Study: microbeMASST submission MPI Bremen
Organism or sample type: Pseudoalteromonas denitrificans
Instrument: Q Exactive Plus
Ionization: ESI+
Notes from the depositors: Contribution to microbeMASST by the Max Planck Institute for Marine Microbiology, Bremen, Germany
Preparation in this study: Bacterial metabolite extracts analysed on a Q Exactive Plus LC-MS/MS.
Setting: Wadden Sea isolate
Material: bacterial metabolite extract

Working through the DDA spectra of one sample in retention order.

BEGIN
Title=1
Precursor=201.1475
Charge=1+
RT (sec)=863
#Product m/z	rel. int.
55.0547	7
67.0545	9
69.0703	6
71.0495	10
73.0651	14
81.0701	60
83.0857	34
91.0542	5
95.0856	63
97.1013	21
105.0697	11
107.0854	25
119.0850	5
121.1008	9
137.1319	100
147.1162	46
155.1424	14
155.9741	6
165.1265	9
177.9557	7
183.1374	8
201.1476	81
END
Level 3: related to the [M+H-H2O]+ ion of Brassylic acid, O=C(O)CCCCCCCCCCCC(=O)O, with -C2H2 (-26.0157 Da). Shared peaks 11, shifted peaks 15. That gives C11H21O3+. The link is tentative.
Peak formulas, by exact mass: 201.1476 C11H21O3+ precursor; 183.1374 C11H19O2+ (loss of H2O); 165.1265 C11H17O+ (loss of 2 H2O); 155.1424 C10H19O+ (loss of CH2O2); 147.1162 C11H15+ (loss of 3 H2O); 137.1319 C10H17+ (loss of CH2O2 + H2O); 121.1008 C9H13+ (loss of C2H8O3); 119.0850 C9H11+ (loss of C2H10O3); 107.0854 C8H11+ (loss of C3H10O3); 105.0697 C8H9+ (loss of C3H12O3); 97.1013 C7H13+; 95.0856 C7H11+; 91.0542 C7H7+; 83.0857 C6H11+; 81.0701 C6H9+; 73.0651 C4H9O+; 71.0495 C4H7O+; 69.0703 C5H9+; 67.0545 C5H7+; 55.0547 C4H7+

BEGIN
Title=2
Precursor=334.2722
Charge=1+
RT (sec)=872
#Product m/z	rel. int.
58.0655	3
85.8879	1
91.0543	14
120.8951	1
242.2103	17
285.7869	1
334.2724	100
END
C21H36NO2+; most likely C21H36NO2 as [M]+. No structure assigned.
Possible structures for C21H36NO2 [M]+ (probability): 0.20 C[N+](C)(CCCCCCCCCCCC(=O)O)Cc1ccccc1 (in silico); 0.80 none of these
Peak formulas, by exact mass: 334.2724 C21H36NO2+ precursor; 242.2103 C14H28NO2+ (loss of C7H8); 91.0543 C7H7+; 58.0655 C3H8N+

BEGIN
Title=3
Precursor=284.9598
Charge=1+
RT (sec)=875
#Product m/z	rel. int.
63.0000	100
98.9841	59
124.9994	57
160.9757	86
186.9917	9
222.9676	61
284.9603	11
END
C6H12Cl3O4P, seen as [M+H]+. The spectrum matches Tris(2-chloroethyl) phosphate, O=P(OCCCl)(OCCCl)OCCCl (MSI level 2).

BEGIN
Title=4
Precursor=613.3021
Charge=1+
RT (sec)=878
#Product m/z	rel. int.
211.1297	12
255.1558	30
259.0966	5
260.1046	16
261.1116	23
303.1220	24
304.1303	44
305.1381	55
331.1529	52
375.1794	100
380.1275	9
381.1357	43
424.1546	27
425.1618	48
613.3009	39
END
No confident match or formula.

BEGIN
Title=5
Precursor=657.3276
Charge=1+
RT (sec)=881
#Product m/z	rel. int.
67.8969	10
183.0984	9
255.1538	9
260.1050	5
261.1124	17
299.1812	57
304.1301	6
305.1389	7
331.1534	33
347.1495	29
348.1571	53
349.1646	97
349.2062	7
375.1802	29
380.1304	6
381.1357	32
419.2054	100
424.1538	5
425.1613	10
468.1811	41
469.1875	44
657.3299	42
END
No annotation.

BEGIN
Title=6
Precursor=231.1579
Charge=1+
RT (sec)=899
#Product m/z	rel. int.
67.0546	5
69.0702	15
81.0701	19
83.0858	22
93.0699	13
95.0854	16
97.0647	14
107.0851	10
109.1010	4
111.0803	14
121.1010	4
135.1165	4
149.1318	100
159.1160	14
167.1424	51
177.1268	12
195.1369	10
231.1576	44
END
C12H23O4+; most likely C12H22O4 as [M+H]+. No structure assigned. Likely class: Fatty Acyls.
Possible structures for C12H22O4 [M+H]+ (probability): 0.39 Dodecanedioic acid, O=C(O)CCCCCCCCCCC(=O)O; 0.61 none of these
Peak formulas, by exact mass: 231.1576 C12H23O4+ precursor; 195.1369 C12H19O2+ (loss of 2 H2O); 177.1268 C12H17O+ (loss of 3 H2O); 167.1424 C11H19O+ (loss of CH2O2 + H2O); 159.1160 C12H15+ (loss of H8O4); 149.1318 C11H17+ (loss of CH6O4); 135.1165 C10H15+ (loss of C2H8O4); 121.1010 C9H13+; 111.0803 C7H11O+; 109.1010 C8H13+; 107.0851 C8H11+; 97.0647 C6H9O+; 95.0854 C7H11+; 93.0699 C7H9+; 83.0858 C6H11+; 81.0701 C6H9+; 69.0702 C5H9+; 67.0546 C5H7+

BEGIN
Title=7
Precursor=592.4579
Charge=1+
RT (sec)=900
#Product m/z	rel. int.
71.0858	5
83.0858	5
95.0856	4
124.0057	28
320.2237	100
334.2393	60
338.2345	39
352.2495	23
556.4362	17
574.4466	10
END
C32H66NO6S+; most likely C32H65NO6S as [M+H]+. No structure assigned.
Possible structures for C32H65NO6S [M+H]+ (probability): 0.23 CC(C)CCCCCCCCCCCC(O)C(CS(=O)(=O)O)NC(=O)C(O)CCCCCCCCCCC(C)C; 0.03 CCCCCCCCCCCCCCC(O)C(CS(=O)(=O)O)NC(=O)C(O)CCCCCCCCCCCCC; 0.74 none of these
Peak formulas, by exact mass: 574.4466 C32H64NO5S+ (loss of H2O); 556.4362 C32H62NO4S+ (loss of 2 H2O); 352.2495 C17H38NO4S+; 338.2345 C16H36NO4S+; 334.2393 C17H36NO3S+; 320.2237 C16H34NO3S+; 124.0057 C2H6NO3S+; 95.0856 C7H11+; 83.0858 C6H11+; 71.0858 C5H11+

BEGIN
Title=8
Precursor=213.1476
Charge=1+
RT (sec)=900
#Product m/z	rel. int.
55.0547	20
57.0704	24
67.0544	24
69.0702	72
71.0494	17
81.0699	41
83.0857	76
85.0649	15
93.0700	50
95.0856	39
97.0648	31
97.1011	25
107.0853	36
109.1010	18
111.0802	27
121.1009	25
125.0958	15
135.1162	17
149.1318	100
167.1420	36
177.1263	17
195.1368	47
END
[M+H-H2O]+ of Dodecanedioic acid (C12H22O4); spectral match. O=C(O)CCCCCCCCCCC(=O)O Chain isomers are possible.
Peak formulas, by exact mass: 195.1368 C12H19O2+ (loss of H2O); 177.1263 C12H17O+ (loss of 2 H2O); 167.1420 C11H19O+ (loss of CH2O2); 149.1318 C11H17+ (loss of CH2O2 + H2O); 135.1162 C10H15+ (loss of C2H6O3); 125.0958 C8H13O+ (loss of C4H8O2); 121.1009 C9H13+ (loss of C3H8O3); 111.0802 C7H11O+; 109.1010 C8H13+; 107.0853 C8H11+; 97.1011 C7H13+; 97.0648 C6H9O+; 95.0856 C7H11+; 93.0700 C7H9+; 85.0649 C5H9O+; 83.0857 C6H11+; 81.0699 C6H9+; 71.0494 C4H7O+; 69.0702 C5H9+; 67.0544 C5H7+; 57.0704 C4H9+; 55.0547 C4H7+

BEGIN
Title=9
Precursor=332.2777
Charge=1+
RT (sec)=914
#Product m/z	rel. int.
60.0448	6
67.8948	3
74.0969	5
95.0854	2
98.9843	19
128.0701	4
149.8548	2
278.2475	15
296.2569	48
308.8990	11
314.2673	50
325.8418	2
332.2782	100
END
C18H38NO4+; most likely C18H37NO4 as [M+H]+. No structure assigned.
Possible structures for C18H37NO4 [M+H]+ (probability): 0.21 CCCCCCCCCCCCC(O)C1NC(CO)C(O)C1O; 0.18 batzellaside A, CCCCCCCCCCC(O)CC1CC(O)C(O)C(CO)N1; 0.07 1-dodecyl-2-(hydroxymethyl)piperidine-3,4,5-triol, CCCCCCCCCCCCN1CC(O)C(O)C(O)C1CO; 0.03 CCCCCCCCCCC(O)CC1NC(CO)C(O)CC1O (in silico); 0.51 none of these
Peak formulas, by exact mass: 332.2782 C18H38NO4+ precursor; 314.2673 C18H36NO3+ (loss of H2O); 296.2569 C18H34NO2+ (loss of 2 H2O); 278.2475 C18H32NO+ (loss of 3 H2O); 128.0701 C6H10NO2+; 95.0854 C7H11+; 74.0969 C4H12N+; 60.0448 C2H6NO+

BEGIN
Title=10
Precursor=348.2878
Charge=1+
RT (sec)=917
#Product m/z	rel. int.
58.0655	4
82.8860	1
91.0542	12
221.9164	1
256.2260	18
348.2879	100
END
C22H38NO2+; most likely C22H38NO2 as [M]+. No structure assigned. Likely class: Benzene and substituted derivatives.
Possible structures for C22H38NO2 [M]+ (probability): 0.16 C[N+](C)(CCCCCCCCCCCCC(=O)O)Cc1ccccc1 (in silico); 0.07 Benzyl-(1-methoxycarbonyl-undecyl)-dimethyl-ammonium, CCCCCCCCCCC(C(=O)OC)[N+](C)(C)Cc1ccccc1; 0.77 none of these
Peak formulas, by exact mass: 348.2879 C22H38NO2+ precursor; 256.2260 C15H30NO2+ (loss of C7H8); 91.0542 C7H7+; 58.0655 C3H8N+

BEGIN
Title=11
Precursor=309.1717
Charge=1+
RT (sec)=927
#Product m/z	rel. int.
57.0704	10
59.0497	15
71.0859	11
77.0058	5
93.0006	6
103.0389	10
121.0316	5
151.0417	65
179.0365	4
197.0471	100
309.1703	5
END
Formula only (level 4): ion C14H29O5S+; adduct uncertain.
Peak formulas, by exact mass: 309.1703 C14H29O5S+ precursor; 197.0471 C6H13O5S+; 179.0365 C6H11O4S+; 151.0417 C5H11O3S+; 121.0316 C4H9O2S+; 103.0389 C4H7O3+; 93.0006 C2H5O2S+; 77.0058 C2H5OS+; 71.0859 C5H11+; 59.0497 C3H7O+; 57.0704 C4H9+

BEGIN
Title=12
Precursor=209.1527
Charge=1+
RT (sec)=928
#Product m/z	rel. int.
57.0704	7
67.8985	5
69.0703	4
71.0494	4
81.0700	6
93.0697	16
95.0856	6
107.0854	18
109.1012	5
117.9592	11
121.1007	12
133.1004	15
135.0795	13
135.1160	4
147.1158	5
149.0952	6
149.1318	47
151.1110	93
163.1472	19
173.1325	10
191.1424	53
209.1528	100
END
Ion formula C13H21O2+; adduct and structure open.
Peak formulas, by exact mass: 209.1528 C13H21O2+ precursor; 191.1424 C13H19O+ (loss of H2O); 173.1325 C13H17+ (loss of 2 H2O); 163.1472 C12H19+ (loss of CH2O2); 151.1110 C10H15O+ (loss of C3H6O); 149.1318 C11H17+ (loss of C2H4O2); 149.0952 C10H13O+ (loss of C3H8O); 147.1158 C11H15+ (loss of C2H6O2); 135.1160 C10H15+ (loss of C3H6O2); 135.0795 C9H11O+ (loss of C4H10O); 133.1004 C10H13+ (loss of C3H8O2); 121.1007 C9H13+ (loss of C4H8O2); 109.1012 C8H13+; 107.0854 C8H11+; 95.0856 C7H11+; 93.0697 C7H9+; 81.0700 C6H9+; 71.0494 C4H7O+; 69.0703 C5H9+; 57.0704 C4H9+

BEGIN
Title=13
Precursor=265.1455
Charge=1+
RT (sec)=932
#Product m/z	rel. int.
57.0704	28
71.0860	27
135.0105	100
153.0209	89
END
C12H25O4S+; most likely C12H24O4S as [M+H]+. No structure assigned.
Peak formulas, by exact mass: 153.0209 C4H9O4S+; 135.0105 C4H7O3S+; 71.0860 C5H11+; 57.0704 C4H9+

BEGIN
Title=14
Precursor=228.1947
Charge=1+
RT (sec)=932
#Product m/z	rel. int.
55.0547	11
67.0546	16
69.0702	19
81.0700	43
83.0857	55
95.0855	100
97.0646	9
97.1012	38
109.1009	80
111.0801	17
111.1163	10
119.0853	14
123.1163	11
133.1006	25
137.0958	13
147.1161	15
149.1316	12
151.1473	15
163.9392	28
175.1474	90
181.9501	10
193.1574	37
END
Ion formula C13H26NO2+; adduct and structure open. Likely class: Fatty Acyls.
Peak formulas, by exact mass: 175.1474 C13H19+ (loss of 2 H2O + NH3); 151.1473 C11H19+ (loss of C2H7NO2); 149.1316 C11H17+ (loss of C2H9NO2); 147.1161 C11H15+ (loss of C2H11NO2); 133.1006 C10H13+ (loss of C3H13NO2); 123.1163 C9H15+; 119.0853 C9H11+; 111.1163 C8H15+; 111.0801 C7H11O+; 109.1009 C8H13+; 97.1012 C7H13+; 97.0646 C6H9O+; 95.0855 C7H11+; 83.0857 C6H11+; 81.0700 C6H9+; 69.0702 C5H9+; 67.0546 C5H7+; 55.0547 C4H7+

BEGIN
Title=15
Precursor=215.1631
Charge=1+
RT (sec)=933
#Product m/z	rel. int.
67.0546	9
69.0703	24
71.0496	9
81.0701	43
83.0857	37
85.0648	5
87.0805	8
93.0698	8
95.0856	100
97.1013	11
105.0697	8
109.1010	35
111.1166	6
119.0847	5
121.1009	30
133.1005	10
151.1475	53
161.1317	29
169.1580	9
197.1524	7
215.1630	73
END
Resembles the [M+H-H2O]+ spectrum of Dodecanedioic acid (O=C(O)CCCCCCCCCCC(=O)O, m/z 213.1485); the precursor differs by +H2. 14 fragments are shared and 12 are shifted. That gives C12H23O3+. Most simply two more hydrogens (a reduced form), position undetermined. The scaffold is a hypothesis.
Peak formulas, by exact mass: 215.1630 C12H23O3+ precursor; 169.1580 C11H21O+ (loss of CH2O2); 161.1317 C12H17+ (loss of 3 H2O); 151.1475 C11H19+ (loss of CH2O2 + H2O); 133.1005 C10H13+ (loss of C2H10O3); 121.1009 C9H13+ (loss of C3H10O3); 119.0847 C9H11+ (loss of C3H12O3); 111.1166 C8H15+; 109.1010 C8H13+; 105.0697 C8H9+; 97.1013 C7H13+; 95.0856 C7H11+; 93.0698 C7H9+; 87.0805 C5H11O+; 85.0648 C5H9O+; 83.0857 C6H11+; 81.0701 C6H9+; 71.0496 C4H7O+; 69.0703 C5H9+; 67.0546 C5H7+

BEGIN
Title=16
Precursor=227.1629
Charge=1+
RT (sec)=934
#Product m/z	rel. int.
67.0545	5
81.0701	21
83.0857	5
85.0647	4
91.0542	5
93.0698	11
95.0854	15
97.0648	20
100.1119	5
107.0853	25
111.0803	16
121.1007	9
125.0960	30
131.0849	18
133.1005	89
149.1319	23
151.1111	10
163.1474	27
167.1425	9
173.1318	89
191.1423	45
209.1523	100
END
C13H23O3+; most likely C13H22O3 as [M+H]+. No structure assigned.
Possible structures for C13H22O3 [M+H]+ (probability): 0.21 tridecane-2,7,12-trione, CC(=O)CCCCC(=O)CCCCC(C)=O; 0.79 none of these
Peak formulas, by exact mass: 209.1523 C13H21O2+ (loss of H2O); 191.1423 C13H19O+ (loss of 2 H2O); 173.1318 C13H17+ (loss of 3 H2O); 167.1425 C11H19O+ (loss of C2H4O2); 163.1474 C12H19+ (loss of CH2O2 + H2O); 151.1111 C10H15O+ (loss of C3H8O2); 149.1319 C11H17+ (loss of C2H6O3); 133.1005 C10H13+ (loss of C3H10O3); 131.0849 C10H11+ (loss of C3H12O3); 125.0960 C8H13O+; 121.1007 C9H13+; 111.0803 C7H11O+; 107.0853 C8H11+; 97.0648 C6H9O+; 95.0854 C7H11+; 93.0698 C7H9+; 91.0542 C7H7+; 85.0647 C5H9O+; 83.0857 C6H11+; 81.0701 C6H9+; 67.0545 C5H7+

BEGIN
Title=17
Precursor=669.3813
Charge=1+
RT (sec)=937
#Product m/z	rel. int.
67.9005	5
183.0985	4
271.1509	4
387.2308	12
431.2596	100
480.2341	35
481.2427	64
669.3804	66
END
No annotation.

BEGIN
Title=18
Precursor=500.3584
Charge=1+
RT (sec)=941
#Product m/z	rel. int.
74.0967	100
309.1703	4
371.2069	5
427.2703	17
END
No confident match or formula.

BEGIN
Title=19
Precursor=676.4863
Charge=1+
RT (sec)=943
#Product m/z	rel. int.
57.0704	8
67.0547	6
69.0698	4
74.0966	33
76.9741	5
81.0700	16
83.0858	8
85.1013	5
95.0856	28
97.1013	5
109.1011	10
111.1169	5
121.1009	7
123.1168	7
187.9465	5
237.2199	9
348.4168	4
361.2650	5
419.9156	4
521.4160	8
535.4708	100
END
Lipid: PE 31:1 (C36H70NO8P, [M+H]+).
Peak formulas, by exact mass: 535.4708 C34H63O4+; 237.2199 C16H29O+; 123.1168 C9H15+; 121.1009 C9H13+; 111.1169 C8H15+; 109.1011 C8H13+; 97.1013 C7H13+; 95.0856 C7H11+; 85.1013 C6H13+; 83.0858 C6H11+; 81.0700 C6H9+; 74.0966 C4H12N+; 69.0698 C5H9+; 67.0547 C5H7+; 57.0704 C4H9+

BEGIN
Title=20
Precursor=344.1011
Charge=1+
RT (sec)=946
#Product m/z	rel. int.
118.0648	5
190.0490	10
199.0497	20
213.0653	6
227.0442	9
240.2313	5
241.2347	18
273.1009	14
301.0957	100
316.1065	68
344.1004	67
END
Ion formula C20H14N3O3+; adduct and structure open.
Peak formulas, by exact mass: 344.1004 C20H14N3O3+ precursor; 316.1065 C19H14N3O2+ (loss of CO); 301.0957 C19H13N2O2+ (loss of HNCO); 273.1009 C18H13N2O+ (loss of C2HNO2); 227.0442 C12H7N2O3+; 213.0653 C12H9N2O2+; 199.0497 C11H7N2O2+; 190.0490 C10H8NO3+; 118.0648 C8H8N+

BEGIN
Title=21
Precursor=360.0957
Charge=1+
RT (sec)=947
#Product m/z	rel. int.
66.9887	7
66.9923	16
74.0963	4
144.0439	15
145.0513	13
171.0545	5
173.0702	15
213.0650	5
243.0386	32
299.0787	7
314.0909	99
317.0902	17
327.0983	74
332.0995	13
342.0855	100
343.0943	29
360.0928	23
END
Ion formula probably C20H14N3O4+.
Possible structures for C20H13N3O4 [M+H]+ (probability): 0.16 3,4-bis(6-hydroxy-1H-indol-3-yl)pyrrole-2,5-dione, O=C1N=C(O)C(c2c[nH]c3cc(O)ccc23)=C1c1c[nH]c2cc(O)ccc12; 0.84 none of these
Peak formulas, by exact mass: 343.0943 C20H13N3O3+•; 342.0855 C20H12N3O3+ (loss of H2O); 317.0902 C19H13N2O3+ (loss of HNCO); 314.0909 C19H12N3O2+ (loss of CH2O2); 243.0386 C12H7N2O4+; 213.0650 C12H9N2O2+; 173.0702 C10H9N2O+; 171.0545 C10H7N2O+; 145.0513 C9H7NO+•; 144.0439 C9H6NO+

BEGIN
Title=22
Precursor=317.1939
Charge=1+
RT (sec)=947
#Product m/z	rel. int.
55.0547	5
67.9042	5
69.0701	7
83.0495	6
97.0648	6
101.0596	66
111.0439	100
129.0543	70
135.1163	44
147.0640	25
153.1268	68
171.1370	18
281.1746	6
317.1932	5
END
C16H29O6+; most likely C16H28O6 as [M+H]+. No structure assigned.
Peak formulas, by exact mass: 317.1932 C16H29O6+ precursor; 281.1746 C16H25O4+ (loss of 2 H2O); 171.1370 C10H19O2+; 153.1268 C10H17O+; 147.0640 C6H11O4+; 135.1163 C10H15+; 129.0543 C6H9O3+; 111.0439 C6H7O2+; 101.0596 C5H9O2+; 97.0648 C6H9O+; 83.0495 C5H7O+; 69.0701 C5H9+; 55.0547 C4H7+

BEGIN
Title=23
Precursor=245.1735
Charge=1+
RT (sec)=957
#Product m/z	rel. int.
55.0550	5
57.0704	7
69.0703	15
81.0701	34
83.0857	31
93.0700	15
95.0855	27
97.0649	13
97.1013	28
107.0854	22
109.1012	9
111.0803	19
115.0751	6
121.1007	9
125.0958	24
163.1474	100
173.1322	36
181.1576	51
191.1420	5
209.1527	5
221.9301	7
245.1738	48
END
Putatively Brassylic acid (C13H24O4, [M+H]+): O=C(O)CCCCCCCCCCCC(=O)O Chain isomers are possible.
Peak formulas, by exact mass: 245.1738 C13H25O4+ precursor; 209.1527 C13H21O2+ (loss of 2 H2O); 191.1420 C13H19O+ (loss of 3 H2O); 181.1576 C12H21O+ (loss of CH2O2 + H2O); 173.1322 C13H17+ (loss of H8O4); 163.1474 C12H19+ (loss of CH6O4); 125.0958 C8H13O+; 121.1007 C9H13+; 115.0751 C6H11O2+; 111.0803 C7H11O+; 109.1012 C8H13+; 107.0854 C8H11+; 97.1013 C7H13+; 97.0649 C6H9O+; 95.0855 C7H11+; 93.0700 C7H9+; 83.0857 C6H11+; 81.0701 C6H9+; 69.0703 C5H9+; 57.0704 C4H9+; 55.0550 C4H7+

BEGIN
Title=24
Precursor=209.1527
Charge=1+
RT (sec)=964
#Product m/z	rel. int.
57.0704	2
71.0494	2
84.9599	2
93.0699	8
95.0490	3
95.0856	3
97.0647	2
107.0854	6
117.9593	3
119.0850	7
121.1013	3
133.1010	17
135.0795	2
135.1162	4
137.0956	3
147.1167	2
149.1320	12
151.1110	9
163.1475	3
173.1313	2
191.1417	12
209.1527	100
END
Ion formula C13H21O2+; adduct and structure open.
Peak formulas, by exact mass: 209.1527 C13H21O2+ precursor; 191.1417 C13H19O+ (loss of H2O); 173.1313 C13H17+ (loss of 2 H2O); 163.1475 C12H19+ (loss of CH2O2); 151.1110 C10H15O+ (loss of C3H6O); 149.1320 C11H17+ (loss of C2H4O2); 147.1167 C11H15+ (loss of C2H6O2); 137.0956 C9H13O+ (loss of C4H8O); 135.1162 C10H15+ (loss of C3H6O2); 135.0795 C9H11O+ (loss of C4H10O); 133.1010 C10H13+ (loss of C3H8O2); 121.1013 C9H13+ (loss of C4H8O2); 119.0850 C9H11+ (loss of C4H10O2); 107.0854 C8H11+; 97.0647 C6H9O+; 95.0856 C7H11+; 95.0490 C6H7O+; 93.0699 C7H9+; 71.0494 C4H7O+; 57.0704 C4H9+

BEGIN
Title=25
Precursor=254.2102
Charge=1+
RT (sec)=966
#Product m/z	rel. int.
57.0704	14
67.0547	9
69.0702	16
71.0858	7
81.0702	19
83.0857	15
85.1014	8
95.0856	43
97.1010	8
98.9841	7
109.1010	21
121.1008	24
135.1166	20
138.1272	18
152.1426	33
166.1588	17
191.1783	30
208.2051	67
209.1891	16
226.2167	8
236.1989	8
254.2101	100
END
Ion formula C15H28NO2+; adduct and structure open.
Peak formulas, by exact mass: 254.2101 C15H28NO2+ precursor; 226.2167 C14H28NO+ (loss of CO); 209.1891 C14H25O+ (loss of CH3NO); 208.2051 C14H26N+ (loss of CH2O2); 191.1783 C14H23+ (loss of CH5NO2); 166.1588 C11H20N+ (loss of C4H8O2); 152.1426 C10H18N+; 138.1272 C9H16N+; 135.1166 C10H15+; 121.1008 C9H13+; 109.1010 C8H13+; 97.1010 C7H13+; 95.0856 C7H11+; 85.1014 C6H13+; 83.0857 C6H11+; 81.0702 C6H9+; 71.0858 C5H11+; 69.0702 C5H9+; 67.0547 C5H7+; 57.0704 C4H9+
